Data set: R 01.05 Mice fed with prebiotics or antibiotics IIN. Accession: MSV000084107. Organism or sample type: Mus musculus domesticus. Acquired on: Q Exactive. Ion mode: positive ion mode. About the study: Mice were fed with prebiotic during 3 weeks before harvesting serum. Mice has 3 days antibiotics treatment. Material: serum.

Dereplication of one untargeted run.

{"Id": "F1", "PrecursorMz": 145.0500, "PrecursorCharge": "1+", "RtS": 199, "mass_to_charge": [53.0395, 55.0188, 71.0500, 81.0342, 85.0290, 99.0447, 127.0394, 145.0498], "I": [194, 113, 342, 74, 122, 1000, 214, 191], "assignment": ["C4H5+ loss of C2H4O4", "C3H3O+ loss of C3H6O3", "C4H7O+ loss of C2H2O3", "C5H5O+ loss of CH2O2 + H2O", "C4H5O2+ loss of C2H4O2", "C5H7O2+ loss of CH2O2", "C6H7O3+ loss of H2O", "C6H9O4+ (precursor)"]}
Assignment: Composition C6H9O4+; not identified further. (p = 1.00)

{"Id": "F2", "PrecursorMz": 171.1496, "PrecursorCharge": "1+", "RtS": 200, "mass_to_charge": [55.0552, 69.0708, 72.0453, 83.0863, 89.0717, 97.0084, 130.9671, 148.0187, 148.9774, 171.1496], "I": [331, 120, 1000, 266, 858, 161, 89, 117, 176, 881], "assignment": ["C4H7+ loss of C5H12N2O", "C5H9+ loss of C4H10N2O", "C3H6NO+ loss of C6H13N", "C6H11+ loss of C3H8N2O", "C3H9N2O+ loss of C6H10", "", "", "", "", "C9H19N2O+ (precursor)"]}
Assignment: C9H19N2O+; most likely C9H18N2O as [M+H]+. No structure assigned. (p = 0.91).
Ranked candidates for C9H18N2O [M+H]+: 3-Cyclohexyl-1,1-dimethylurea, CN(C)C(=O)NC1CCCCC1 0.38 | none of these 0.62

{"Id": "F3", "PrecursorMz": 124.0398, "PrecursorCharge": "1+", "RtS": 201, "mass_to_charge": [68.0503, 68.9431, 79.0552, 96.0450, 112.0399, 124.0397], "I": [23, 30, 22, 91, 218, 1000], "assignment": ["C4H6N+ loss of C2O2", "", "", "C5H6NO+ loss of CO", "", "C6H6NO2+ (precursor)"]}
Assignment: Composition C6H6NO2+; not identified further. (p = 0.98).
Ranked candidates for C6H5NO2 [M+H]+: 5-hydroxypyridine-2-carbaldehyde, O=Cc1ccc(O)cn1 0.07 | 3-hydroxypyridine-2-carbaldehyde, O=Cc1ncccc1O 0.04 | 4-oxo-1H-pyridine-2-carbaldehyde, O=Cc1cc(=O)cc[nH]1 0.04 | [1,3]dioxolo[4,5-b]pyridine, c1cnc2c(c1)OCO2 0.04 | none of these 0.81

{"Id": "F4", "PrecursorMz": 174.1282, "PrecursorCharge": "1+", "RtS": 201, "mass_to_charge": [53.9400, 86.0969, 118.0654, 132.0810, 133.0080, 133.9288, 145.0889, 151.9397, 159.1041, 174.1280], "I": [70, 46, 108, 244, 64, 42, 56, 47, 55, 1000], "assignment": ["", "C5H12N+ loss of C7H4", "C8H8N+ loss of C4H8", "C9H10N+ loss of C3H6", "", "", "C10H11N+•", "", "", "C12H16N+ (precursor)"]}
Assignment: Composition C12H16N+; not identified further. (p = 0.99).
Ranked candidates for C12H15N [M+H]+: 3-(2-methylpropyl)-1H-indole, CC(C)Cc1c[nH]c2ccccc12 0.08 | 3-butyl-1H-indole, CCCCc1c[nH]c2ccccc12 0.05 | 2,2,4-Trimethyl-1,2-dihydroquinoline, CC1=CC(C)(C)Nc2ccccc21 0.04 | none of these 0.83

{"Id": "F5", "PrecursorMz": 293.0983, "PrecursorCharge": "1+", "RtS": 202, "mass_to_charge": [56.0504, 60.0453, 74.0609, 86.0609, 88.0401, 102.0555, 114.0555, 132.0659, 160.0608, 293.0984], "I": [129, 105, 176, 226, 146, 82, 133, 725, 1000, 333], "assignment": ["C3H6N+", "C2H6NO+", "C3H8NO+", "C4H8NO+", "C3H6NO2+", "C4H8NO2+ loss of C6H9NO6", "C5H8NO2+ loss of C5H9NO6", "C5H10NO3+ loss of C5H7NO5", "C6H10NO4+ (piece *CCN(CC(=O)O)CC(=O)O)", "C10H17N2O8+ (precursor)"]}
Assignment: C10H16N2O8, seen as [M+H]+. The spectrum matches EDTA, O=C(O)CN(CCN(CC(=O)O)CC(=O)O)CC(=O)O (MSI level 2). Compound class: Organic acids and derivatives > Carboxylic acids and derivatives.

{"Id": "F6", "PrecursorMz": 127.0395, "PrecursorCharge": "1+", "RtS": 203, "mass_to_charge": [53.0396, 55.0188, 57.0344, 71.0501, 81.0342, 81.0705, 99.0448, 109.0293, 109.0483, 127.0395], "I": [139, 267, 23, 189, 95, 30, 45, 108, 27, 1000], "assignment": ["C4H5+ loss of C2H2O3", "C3H3O+ loss of C3H4O2", "C3H5O+ loss of C3H2O2", "C4H7O+ loss of C2O2", "C5H5O+ loss of CH2O2", "", "C5H7O2+ loss of CO", "C6H5O2+ loss of H2O", "", "C6H7O3+ (precursor)"]}
Assignment: Composition C6H7O3+; not identified further. Likely class: Pyrans. (p = 1.00)

{"Id": "F7", "PrecursorMz": 145.0500, "PrecursorCharge": "1+", "RtS": 205, "mass_to_charge": [53.0395, 55.0186, 57.0344, 69.0343, 71.0501, 81.0342, 85.0289, 99.0448, 127.0393, 145.0497], "I": [144, 58, 67, 52, 373, 98, 58, 1000, 220, 178], "assignment": ["C4H5+ loss of C2H4O4", "C3H3O+ loss of C3H6O3", "C3H5O+ loss of C3H4O3", "C4H5O+ loss of C2H4O3", "C4H7O+ loss of C2H2O3", "C5H5O+ loss of CH2O2 + H2O", "C4H5O2+ loss of C2H4O2", "C5H7O2+ loss of CH2O2", "C6H7O3+ loss of H2O", "C6H9O4+ (precursor)"]}
Assignment: Composition C6H9O4+; not identified further. (p = 1.00)

{"Id": "F8", "PrecursorMz": 171.1497, "PrecursorCharge": "1+", "RtS": 206, "mass_to_charge": [55.0552, 69.0707, 72.0453, 83.0863, 89.0717, 97.0083, 130.9671, 148.0184, 148.9770, 171.1496], "I": [357, 114, 1000, 219, 861, 151, 86, 89, 229, 956], "assignment": ["C4H7+ loss of C5H12N2O", "C5H9+ loss of C4H10N2O", "C3H6NO+ loss of C6H13N", "C6H11+ loss of C3H8N2O", "C3H9N2O+ loss of C6H10", "", "", "", "", "C9H19N2O+ (precursor)"]}
Assignment: C9H19N2O+; most likely C9H18N2O as [M+H]+. No structure assigned. (p = 0.91).
Ranked candidates for C9H18N2O [M+H]+: 3-Cyclohexyl-1,1-dimethylurea, CN(C)C(=O)NC1CCCCC1 0.37 | none of these 0.63

{"Id": "F9", "PrecursorMz": 293.0985, "PrecursorCharge": "1+", "RtS": 207, "mass_to_charge": [56.0504, 60.0454, 74.0609, 86.0608, 88.0401, 102.0557, 114.0555, 132.0659, 160.0608, 293.0982], "I": [128, 102, 191, 233, 98, 80, 135, 782, 1000, 389], "assignment": ["C3H6N+", "C2H6NO+", "C3H8NO+", "C4H8NO+", "C3H6NO2+", "C4H8NO2+ loss of C6H9NO6", "C5H8NO2+ loss of C5H9NO6", "C5H10NO3+ loss of C5H7NO5", "C6H10NO4+ (piece *CCN(CC(=O)O)CC(=O)O)", "C10H17N2O8+ (precursor)"]}
Assignment: C10H16N2O8, seen as [M+H]+. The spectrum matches EDTA, O=C(O)CN(CCN(CC(=O)O)CC(=O)O)CC(=O)O (MSI level 2). Compound class: Organic acids and derivatives / Carboxylic acids and derivatives.

{"Id": "F10", "PrecursorMz": 124.0399, "PrecursorCharge": "1+", "RtS": 207, "mass_to_charge": [68.0506, 68.9425, 96.0453, 112.0398, 124.0398], "I": [32, 35, 105, 300, 1000], "assignment": ["C4H6N+ loss of C2O2", "", "C5H6NO+ loss of CO", "", "C6H6NO2+ (precursor)"]}
Assignment: Composition C6H6NO2+; not identified further. (p = 0.98).
Ranked candidates for C6H5NO2 [M+H]+: 5-hydroxypyridine-2-carbaldehyde, O=Cc1ccc(O)cn1 0.07 | 3-hydroxypyridine-2-carbaldehyde, O=Cc1ncccc1O 0.04 | 4-oxo-1H-pyridine-2-carbaldehyde, O=Cc1cc(=O)cc[nH]1 0.04 | [1,3]dioxolo[4,5-b]pyridine, c1cnc2c(c1)OCO2 0.04 | none of these 0.81

{"Id": "F11", "PrecursorMz": 127.0395, "PrecursorCharge": "1+", "RtS": 209, "mass_to_charge": [53.0395, 55.0188, 55.0552, 57.0344, 69.0344, 71.0500, 81.0342, 99.0447, 109.0288, 127.0394], "I": [158, 230, 30, 57, 35, 206, 84, 56, 143, 1000], "assignment": ["C4H5+ loss of C2H2O3", "C3H3O+ loss of C3H4O2", "C4H7+ loss of C2O3", "C3H5O+ loss of C3H2O2", "C4H5O+ loss of C2H2O2", "C4H7O+ loss of C2O2", "C5H5O+ loss of CH2O2", "C5H7O2+ loss of CO", "C6H5O2+ loss of H2O", "C6H7O3+ (precursor)"]}
Assignment: Composition C6H7O3+; not identified further. Likely class: Pyrans. (p = 1.00)

{"Id": "F12", "PrecursorMz": 145.0500, "PrecursorCharge": "1+", "RtS": 210, "mass_to_charge": [53.0396, 55.0188, 57.0346, 71.0501, 81.0345, 85.0287, 99.0448, 106.9237, 127.0395, 145.0499], "I": [84, 62, 90, 339, 52, 43, 1000, 50, 206, 123], "assignment": ["C4H5+ loss of C2H4O4", "C3H3O+ loss of C3H6O3", "C3H5O+ loss of C3H4O3", "C4H7O+ loss of C2H2O3", "C5H5O+ loss of CH2O2 + H2O", "C4H5O2+ loss of C2H4O2", "C5H7O2+ loss of CH2O2", "", "C6H7O3+ loss of H2O", "C6H9O4+ (precursor)"]}
Assignment: Composition C6H9O4+; not identified further. (p = 1.00)

{"Id": "F13", "PrecursorMz": 293.0983, "PrecursorCharge": "1+", "RtS": 213, "mass_to_charge": [56.0505, 60.0452, 74.0609, 86.0608, 88.0401, 102.0555, 114.0557, 132.0659, 160.0608, 293.0982], "I": [130, 83, 182, 234, 125, 79, 155, 790, 1000, 359], "assignment": ["C3H6N+", "C2H6NO+", "C3H8NO+", "C4H8NO+", "C3H6NO2+", "C4H8NO2+ loss of C6H9NO6", "C5H8NO2+ loss of C5H9NO6", "C5H10NO3+ loss of C5H7NO5", "C6H10NO4+ (piece *CCN(CC(=O)O)CC(=O)O)", "C10H17N2O8+ (precursor)"]}
Assignment: Putatively EDTA (C10H16N2O8, [M+H]+): O=C(O)CN(CCN(CC(=O)O)CC(=O)O)CC(=O)O. (Organic acids and derivatives / Carboxylic acids and derivatives)

{"Id": "F14", "PrecursorMz": 171.1495, "PrecursorCharge": "1+", "RtS": 213, "mass_to_charge": [55.0552, 69.0709, 72.0453, 83.0863, 89.0717, 97.0083, 130.9670, 148.0188, 148.9772, 171.1495], "I": [316, 99, 1000, 228, 931, 123, 114, 110, 203, 867], "assignment": ["C4H7+ loss of C5H12N2O", "C5H9+ loss of C4H10N2O", "C3H6NO+ loss of C6H13N", "C6H11+ loss of C3H8N2O", "C3H9N2O+ loss of C6H10", "", "", "", "", "C9H19N2O+ (precursor)"]}
Assignment: C9H19N2O+; most likely C9H18N2O as [M+H]+. No structure assigned. (p = 0.91).
Ranked candidates for C9H18N2O [M+H]+: 3-Cyclohexyl-1,1-dimethylurea, CN(C)C(=O)NC1CCCCC1 0.38 | none of these 0.62

{"Id": "F15", "PrecursorMz": 124.0397, "PrecursorCharge": "1+", "RtS": 214, "mass_to_charge": [71.9958, 96.0451, 112.0399, 124.0398], "I": [24, 90, 292, 1000], "assignment": ["", "C5H6NO+ loss of CO", "", "C6H6NO2+ (precursor)"]}
Assignment: C6H6NO2+; most likely C6H5NO2 as [M+H]+. No structure assigned. (p = 0.92).
Ranked candidates for C6H5NO2 [M+H]+: 4-oxo-3H-pyridine-2-carbaldehyde, O=CC1=NC=CC(=O)C1 0.12 | Isonicotinic acid, O=C(O)c1ccncc1 0.05 | 4-oxopyridine-1-carbaldehyde, O=Cn1ccc(=O)cc1 0.04 | none of these 0.79

{"Id": "F16", "PrecursorMz": 127.0394, "PrecursorCharge": "1+", "RtS": 215, "mass_to_charge": [53.0396, 55.0189, 55.0551, 57.0346, 71.0500, 81.0342, 81.0707, 99.0449, 109.0291, 127.0395], "I": [153, 218, 34, 51, 190, 94, 58, 89, 95, 1000], "assignment": ["C4H5+ loss of C2H2O3", "C3H3O+ loss of C3H4O2", "C4H7+ loss of C2O3", "C3H5O+ loss of C3H2O2", "C4H7O+ loss of C2O2", "C5H5O+ loss of CH2O2", "", "C5H7O2+ loss of CO", "C6H5O2+ loss of H2O", "C6H7O3+ (precursor)"]}
Assignment: Composition C6H7O3+; not identified further. Likely class: Pyrans. (p = 1.00)

{"Id": "F17", "PrecursorMz": 174.1283, "PrecursorCharge": "1+", "RtS": 215, "mass_to_charge": [60.0160, 67.0550, 68.9429, 118.0658, 128.0196, 130.0502, 132.0817, 151.0184, 174.1280], "I": [30, 28, 42, 102, 33, 35, 195, 36, 1000], "assignment": ["", "C5H7+ loss of C7H9N", "", "C8H8N+ loss of C4H8", "", "", "C9H10N+ loss of C3H6", "", "C12H16N+ (precursor)"]}
Assignment: C12H16N+; most likely C12H15N as [M+H]+. No structure assigned. (p = 0.92).
Ranked candidates for C12H15N [M+H]+: 1-Butyl-1H-indole, CCCCn1ccc2ccccc21 0.16 | 8-methyl-1,2,3,3a,4,8b-hexahydrocyclopenta[b]indole, Cc1cccc2c1C1CCCC1N2 0.03 | none of these 0.81

{"Id": "F18", "PrecursorMz": 120.0813, "PrecursorCharge": "1+", "RtS": 216, "mass_to_charge": [91.0549, 93.0705, 100.1187, 103.0550, 120.0813], "I": [37, 110, 21, 268, 1000], "assignment": ["C7H7+ loss of CH3N", "C7H9+ loss of HCN", "", "C8H7+ loss of NH3", "C8H10N+ (precursor)"]}
Assignment: Composition C8H10N+; not identified further. (p = 1.00)

{"Id": "F19", "PrecursorMz": 293.0983, "PrecursorCharge": "1+", "RtS": 219, "mass_to_charge": [56.0505, 60.0453, 74.0609, 86.0608, 88.0402, 102.0557, 114.0556, 132.0660, 160.0609, 293.0985], "I": [144, 96, 197, 281, 137, 97, 144, 825, 1000, 387], "assignment": ["C3H6N+", "C2H6NO+", "C3H8NO+", "C4H8NO+", "C3H6NO2+", "C4H8NO2+ loss of C6H9NO6", "C5H8NO2+ loss of C5H9NO6", "C5H10NO3+ loss of C5H7NO5", "C6H10NO4+ (piece *CCN(CC(=O)O)CC(=O)O)", "C10H17N2O8+ (precursor)"]}
Assignment: Putatively EDTA (C10H16N2O8, [M+H]+): O=C(O)CN(CCN(CC(=O)O)CC(=O)O)CC(=O)O. (Organic acids and derivatives > Carboxylic acids and derivatives)

{"Id": "F20", "PrecursorMz": 171.1494, "PrecursorCharge": "1+", "RtS": 219, "mass_to_charge": [55.0552, 69.0708, 72.0453, 83.0864, 89.0718, 97.0081, 130.9667, 148.0187, 148.9767, 171.1495], "I": [303, 120, 1000, 264, 882, 183, 117, 108, 193, 829], "assignment": ["C4H7+ loss of C5H12N2O", "C5H9+ loss of C4H10N2O", "C3H6NO+ loss of C6H13N", "C6H11+ loss of C3H8N2O", "C3H9N2O+ loss of C6H10", "", "", "", "", "C9H19N2O+ (precursor)"]}
Assignment: C9H19N2O+; most likely C9H18N2O as [M+H]+. No structure assigned. (p = 0.90).
Ranked candidates for C9H18N2O [M+H]+: 3-Cyclohexyl-1,1-dimethylurea, CN(C)C(=O)NC1CCCCC1 0.37 | none of these 0.63

{"Id": "F21", "PrecursorMz": 124.0398, "PrecursorCharge": "1+", "RtS": 220, "mass_to_charge": [68.0505, 96.0448, 112.0400, 124.0398], "I": [25, 125, 352, 1000], "assignment": ["C4H6N+ loss of C2O2", "C5H6NO+ loss of CO", "", "C6H6NO2+ (precursor)"]}
Assignment: Composition C6H6NO2+; not identified further. (p = 0.98).
Ranked candidates for C6H5NO2 [M+H]+: 5-hydroxypyridine-2-carbaldehyde, O=Cc1ccc(O)cn1 0.07 | 3-hydroxypyridine-2-carbaldehyde, O=Cc1ncccc1O 0.04 | 4-oxo-1H-pyridine-2-carbaldehyde, O=Cc1cc(=O)cc[nH]1 0.04 | [1,3]dioxolo[4,5-b]pyridine, c1cnc2c(c1)OCO2 0.04 | none of these 0.81

{"Id": "F22", "PrecursorMz": 127.0395, "PrecursorCharge": "1+", "RtS": 221, "mass_to_charge": [53.0395, 55.0188, 57.0345, 69.0344, 71.0500, 81.0344, 81.0707, 99.0444, 109.0293, 127.0394], "I": [143, 222, 62, 31, 208, 102, 57, 51, 106, 1000], "assignment": ["C4H5+ loss of C2H2O3", "C3H3O+ loss of C3H4O2", "C3H5O+ loss of C3H2O2", "C4H5O+ loss of C2H2O2", "C4H7O+ loss of C2O2", "C5H5O+ loss of CH2O2", "", "C5H7O2+ loss of CO", "C6H5O2+ loss of H2O", "C6H7O3+ (precursor)"]}
Assignment: Composition C6H7O3+; not identified further. Likely class: Pyrans. (p = 1.00)

{"Id": "F23", "PrecursorMz": 145.0499, "PrecursorCharge": "1+", "RtS": 222, "mass_to_charge": [53.0396, 57.0345, 71.0500, 75.9993, 81.0344, 99.0448, 127.0395, 145.0500], "I": [144, 109, 396, 54, 103, 1000, 234, 207], "assignment": ["C4H5+ loss of C2H4O4", "C3H5O+ loss of C3H4O3", "C4H7O+ loss of C2H2O3", "", "C5H5O+ loss of CH2O2 + H2O", "C5H7O2+ loss of CH2O2", "C6H7O3+ loss of H2O", "C6H9O4+ (precursor)"]}
Assignment: Composition C6H9O4+; not identified further. (p = 1.00)

{"Id": "F24", "PrecursorMz": 293.0983, "PrecursorCharge": "1+", "RtS": 225, "mass_to_charge": [56.0504, 60.0453, 74.0609, 86.0609, 88.0400, 102.0558, 114.0554, 132.0659, 160.0607, 293.0982], "I": [125, 105, 198, 234, 150, 65, 153, 875, 1000, 353], "assignment": ["C3H6N+", "C2H6NO+", "C3H8NO+", "C4H8NO+", "C3H6NO2+", "C4H8NO2+ loss of C6H9NO6", "C5H8NO2+ loss of C5H9NO6", "C5H10NO3+ loss of C5H7NO5", "C6H10NO4+ (piece *CCN(CC(=O)O)CC(=O)O)", "C10H17N2O8+ (precursor)"]}
Assignment: Putatively EDTA (C10H16N2O8, [M+H]+): O=C(O)CN(CCN(CC(=O)O)CC(=O)O)CC(=O)O. (Organic acids and derivatives > Carboxylic acids and derivatives)

{"Id": "F25", "PrecursorMz": 171.1495, "PrecursorCharge": "1+", "RtS": 225, "mass_to_charge": [55.0552, 72.0453, 83.0863, 89.0717, 97.0083, 130.0082, 130.9668, 148.0184, 148.9776, 171.1496], "I": [293, 1000, 246, 812, 124, 94, 112, 118, 153, 909], "assignment": ["C4H7+ loss of C5H12N2O", "C3H6NO+ loss of C6H13N", "C6H11+ loss of C3H8N2O", "C3H9N2O+ loss of C6H10", "", "", "", "", "", "C9H19N2O+ (precursor)"]}
Assignment: C9H19N2O+; most likely C9H18N2O as [M+H]+. No structure assigned. (p = 0.90).
Ranked candidates for C9H18N2O [M+H]+: 3-Cyclohexyl-1,1-dimethylurea, CN(C)C(=O)NC1CCCCC1 0.37 | none of these 0.63

{"Id": "F26", "PrecursorMz": 124.0398, "PrecursorCharge": "1+", "RtS": 227, "mass_to_charge": [68.0503, 96.0452, 112.0399, 124.0398], "I": [21, 134, 310, 1000], "assignment": ["C4H6N+ loss of C2O2", "C5H6NO+ loss of CO", "", "C6H6NO2+ (precursor)"]}
Assignment: Composition C6H6NO2+; not identified further. (p = 0.98).
Ranked candidates for C6H5NO2 [M+H]+: 5-hydroxypyridine-2-carbaldehyde, O=Cc1ccc(O)cn1 0.07 | 3-hydroxypyridine-2-carbaldehyde, O=Cc1ncccc1O 0.04 | 4-oxo-1H-pyridine-2-carbaldehyde, O=Cc1cc(=O)cc[nH]1 0.04 | [1,3]dioxolo[4,5-b]pyridine, c1cnc2c(c1)OCO2 0.04 | none of these 0.81

{"Id": "F27", "PrecursorMz": 120.0813, "PrecursorCharge": "1+", "RtS": 227, "mass_to_charge": [53.0394, 56.0503, 61.0406, 69.0226, 74.0609, 93.0706, 97.0082, 103.0548, 120.0813], "I": [27, 39, 27, 47, 31, 98, 68, 289, 1000], "assignment": ["C4H5+ loss of C4H5N", "C3H6N+ loss of C5H4", "", "", "", "C7H9+ loss of HCN", "", "C8H7+ loss of NH3", "C8H10N+ (precursor)"]}
Assignment: Composition C8H10N+; not identified further. (p = 1.00)

{"Id": "F28", "PrecursorMz": 127.0395, "PrecursorCharge": "1+", "RtS": 227, "mass_to_charge": [53.0395, 55.0187, 57.0343, 68.9413, 71.0500, 81.0342, 81.0706, 99.0449, 109.0288, 127.0393], "I": [135, 183, 64, 43, 199, 95, 69, 62, 105, 1000], "assignment": ["C4H5+ loss of C2H2O3", "C3H3O+ loss of C3H4O2", "C3H5O+ loss of C3H2O2", "", "C4H7O+ loss of C2O2", "C5H5O+ loss of CH2O2", "", "C5H7O2+ loss of CO", "C6H5O2+ loss of H2O", "C6H7O3+ (precursor)"]}
Assignment: Composition C6H7O3+; not identified further. Likely class: Pyrans. (p = 1.00)

{"Id": "F29", "PrecursorMz": 145.0499, "PrecursorCharge": "1+", "RtS": 228, "mass_to_charge": [53.0396, 55.0189, 57.0344, 69.0341, 71.0501, 81.0342, 99.0448, 100.9213, 127.0393, 145.0499], "I": [123, 72, 62, 74, 439, 62, 1000, 51, 222, 155], "assignment": ["C4H5+ loss of C2H4O4", "C3H3O+ loss of C3H6O3", "C3H5O+ loss of C3H4O3", "C4H5O+ loss of C2H4O3", "C4H7O+ loss of C2H2O3", "C5H5O+ loss of CH2O2 + H2O", "C5H7O2+ loss of CH2O2", "", "C6H7O3+ loss of H2O", "C6H9O4+ (precursor)"]}
Assignment: Composition C6H9O4+; not identified further. (p = 1.00)

{"Id": "F30", "PrecursorMz": 293.0984, "PrecursorCharge": "1+", "RtS": 231, "mass_to_charge": [56.0504, 60.0453, 74.0609, 86.0608, 88.0400, 102.0558, 114.0554, 132.0659, 160.0608, 293.0985], "I": [122, 96, 176, 232, 105, 62, 157, 808, 1000, 358], "assignment": ["C3H6N+", "C2H6NO+", "C3H8NO+", "C4H8NO+", "C3H6NO2+", "C4H8NO2+ loss of C6H9NO6", "C5H8NO2+ loss of C5H9NO6", "C5H10NO3+ loss of C5H7NO5", "C6H10NO4+ (piece *CCN(CC(=O)O)CC(=O)O)", "C10H17N2O8+ (precursor)"]}
Assignment: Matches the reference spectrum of EDTA. Formula C10H16N2O8, ion [M+H]+, structure O=C(O)CN(CCN(CC(=O)O)CC(=O)O)CC(=O)O. Belongs to Organic acids and derivatives / Carboxylic acids and derivatives.

{"Id": "F31", "PrecursorMz": 171.1496, "PrecursorCharge": "1+", "RtS": 232, "mass_to_charge": [55.0552, 69.0707, 72.0453, 83.0863, 89.0718, 93.0707, 97.0083, 148.0185, 148.9772, 171.1495], "I": [339, 78, 1000, 219, 812, 82, 111, 76, 179, 871], "assignment": ["C4H7+ loss of C5H12N2O", "C5H9+ loss of C4H10N2O", "C3H6NO+ loss of C6H13N", "C6H11+ loss of C3H8N2O", "C3H9N2O+ loss of C6H10", "C7H9+ loss of C2H10N2O", "", "", "", "C9H19N2O+ (precursor)"]}
Assignment: C9H19N2O+; most likely C9H18N2O as [M+H]+. No structure assigned. (p = 0.91).
Ranked candidates for C9H18N2O [M+H]+: 3-Cyclohexyl-1,1-dimethylurea, CN(C)C(=O)NC1CCCCC1 0.38 | none of these 0.62

{"Id": "F32", "PrecursorMz": 279.1015, "PrecursorCharge": "1+", "RtS": 232, "mass_to_charge": [56.0505, 57.0708, 61.0116, 84.0452, 104.0536, 130.0503, 133.0321, 149.0238, 150.0587, 279.1030], "I": [880, 194, 398, 1000, 713, 135, 525, 427, 928, 365], "assignment": ["C3H6N+", "", "C2H5S+", "C4H6NO+ loss of C6H13NO4S", "C4H10NS+ loss of C6H9NO5", "C5H8NO3+ (piece *C(=O)CCC(N)C(=O)O)", "C5H9O2S+ (piece *C(CCSC)C(=O)O)", "C8H5O3+ loss of C2H14N2O2S", "C5H12NO2S+ (piece *NC(CCSC)C(=O)O)", "C10H19N2O5S+ (precursor)"]}
Assignment: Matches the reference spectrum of gamma-Glutamylmethionine. Formula C10H18N2O5S, ion [M+H]+, structure C(CSC)C(NC(=O)CCC(N)C(=O)O)C(=O)O. (Organic acids and derivatives / Carboxylic acids and derivatives)

{"Id": "F33", "PrecursorMz": 124.0398, "PrecursorCharge": "1+", "RtS": 233, "mass_to_charge": [68.0504, 96.0452, 96.9350, 105.1242, 112.0399, 124.0398], "I": [31, 127, 23, 24, 299, 1000], "assignment": ["C4H6N+ loss of C2O2", "C5H6NO+ loss of CO", "", "", "", "C6H6NO2+ (precursor)"]}
Assignment: Composition C6H6NO2+; not identified further. (p = 0.98).
Ranked candidates for C6H5NO2 [M+H]+: 5-hydroxypyridine-2-carbaldehyde, O=Cc1ccc(O)cn1 0.07 | 3-hydroxypyridine-2-carbaldehyde, O=Cc1ncccc1O 0.04 | 4-oxo-1H-pyridine-2-carbaldehyde, O=Cc1cc(=O)cc[nH]1 0.04 | [1,3]dioxolo[4,5-b]pyridine, c1cnc2c(c1)OCO2 0.04 | none of these 0.81

{"Id": "F34", "PrecursorMz": 145.0500, "PrecursorCharge": "1+", "RtS": 234, "mass_to_charge": [53.0396, 55.0187, 57.0345, 69.0231, 71.0500, 81.0345, 85.0292, 99.0447, 127.0391, 145.0500], "I": [84, 56, 89, 58, 418, 67, 69, 1000, 220, 138], "assignment": ["C4H5+ loss of C2H4O4", "C3H3O+ loss of C3H6O3", "C3H5O+ loss of C3H4O3", "", "C4H7O+ loss of C2H2O3", "C5H5O+ loss of CH2O2 + H2O", "C4H5O2+ loss of C2H4O2", "C5H7O2+ loss of CH2O2", "C6H7O3+ loss of H2O", "C6H9O4+ (precursor)"]}
Assignment: Composition C6H9O4+; not identified further. (p = 1.00)

{"Id": "F35", "PrecursorMz": 127.0395, "PrecursorCharge": "1+", "RtS": 234, "mass_to_charge": [53.0396, 55.0189, 57.0345, 68.9410, 71.0500, 81.0342, 81.0706, 99.0447, 109.0292, 127.0395], "I": [125, 239, 48, 45, 170, 127, 46, 51, 124, 1000], "assignment": ["C4H5+ loss of C2H2O3", "C3H3O+ loss of C3H4O2", "C3H5O+ loss of C3H2O2", "", "C4H7O+ loss of C2O2", "C5H5O+ loss of CH2O2", "", "C5H7O2+ loss of CO", "C6H5O2+ loss of H2O", "C6H7O3+ (precursor)"]}
Assignment: Composition C6H7O3+; not identified further. Likely class: Pyrans. (p = 1.00)

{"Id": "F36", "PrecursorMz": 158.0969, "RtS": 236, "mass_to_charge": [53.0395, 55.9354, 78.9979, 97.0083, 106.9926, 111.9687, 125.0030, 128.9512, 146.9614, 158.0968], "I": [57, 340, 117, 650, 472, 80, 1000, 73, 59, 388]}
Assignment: Unassigned.

{"Id": "F37", "PrecursorMz": 293.0984, "PrecursorCharge": "1+", "RtS": 236, "mass_to_charge": [56.0504, 60.0454, 74.0608, 86.0609, 88.0400, 102.0557, 114.0555, 132.0659, 160.0608, 293.0983], "I": [152, 115, 174, 265, 163, 85, 173, 895, 1000, 416], "assignment": ["C3H6N+", "C2H6NO+", "C3H8NO+", "C4H8NO+", "C3H6NO2+", "C4H8NO2+ loss of C6H9NO6", "C5H8NO2+ loss of C5H9NO6", "C5H10NO3+ loss of C5H7NO5", "C6H10NO4+ (piece *CCN(CC(=O)O)CC(=O)O)", "C10H17N2O8+ (precursor)"]}
Assignment: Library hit: EDTA; C10H16N2O8; [M+H]+; O=C(O)CN(CCN(CC(=O)O)CC(=O)O)CC(=O)O. (Carboxylic acids and derivatives)

{"Id": "F38", "PrecursorMz": 145.0500, "PrecursorCharge": "1+", "RtS": 239, "mass_to_charge": [53.0395, 55.0188, 57.0345, 71.0501, 81.0344, 85.0291, 99.0447, 102.1292, 127.0393, 145.0502], "I": [158, 96, 77, 344, 119, 86, 1000, 56, 243, 206], "assignment": ["C4H5+ loss of C2H4O4", "C3H3O+ loss of C3H6O3", "C3H5O+ loss of C3H4O3", "C4H7O+ loss of C2H2O3", "C5H5O+ loss of CH2O2 + H2O", "C4H5O2+ loss of C2H4O2", "C5H7O2+ loss of CH2O2", "", "C6H7O3+ loss of H2O", "C6H9O4+ (precursor)"]}
Assignment: Composition C6H9O4+; not identified further. (p = 1.00)
